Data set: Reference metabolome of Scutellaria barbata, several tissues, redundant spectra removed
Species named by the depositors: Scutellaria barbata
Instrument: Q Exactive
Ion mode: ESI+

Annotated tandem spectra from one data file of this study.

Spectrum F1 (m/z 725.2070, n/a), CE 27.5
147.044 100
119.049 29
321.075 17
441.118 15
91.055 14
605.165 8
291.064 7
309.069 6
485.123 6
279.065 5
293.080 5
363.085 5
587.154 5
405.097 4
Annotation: Ion C36H37O16+, likely [M+H]+ of C36H36O16; structure open. Likely class: Flavonoids.
Peaks:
91.055 = C7H7+
119.049 = C8H7O+
147.044 = C9H7O2+
279.065 = C17H11O4+
293.080 = C18H13O4+
321.075 = C19H13O5+
405.097 = C23H17O7+
441.118 = C23H21O9+
485.123 = C28H21O8+
587.154 = C32H27O11+
605.165 = C32H29O12+

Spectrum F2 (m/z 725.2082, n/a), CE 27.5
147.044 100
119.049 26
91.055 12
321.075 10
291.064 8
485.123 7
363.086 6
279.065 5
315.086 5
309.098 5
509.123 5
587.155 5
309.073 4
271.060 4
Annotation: Ion C36H37O16+, likely [M+H]+ of C36H36O16; structure open. Likely class: Flavonoids.
Peaks:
91.055 = C7H7+
119.049 = C8H7O+
147.044 = C9H7O2+
279.065 = C17H11O4+
309.098 = C15H17O7+
315.086 = C17H15O6+
321.075 = C19H13O5+
363.086 = C21H15O6+
485.123 = C28H21O8+
587.155 = C32H27O11+

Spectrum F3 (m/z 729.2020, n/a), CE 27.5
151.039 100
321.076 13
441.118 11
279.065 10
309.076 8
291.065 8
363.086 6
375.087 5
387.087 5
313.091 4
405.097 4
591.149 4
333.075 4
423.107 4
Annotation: Ion C35H37O17+, likely [M+H]+ of C35H36O17; structure open. Likely class: Flavonoids.
Peaks:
151.039 = C8H7O3+
279.065 = C17H11O4+
291.065 = C18H11O4+
309.076 = C18H13O5+
313.091 = C14H17O8+
321.076 = C19H13O5+
333.075 = C20H13O5+
363.086 = C21H15O6+
375.087 = C22H15O6+
387.087 = C23H15O6+
405.097 = C23H17O7+
423.107 = C23H19O8+
441.118 = C23H21O9+
591.149 = C31H27O12+
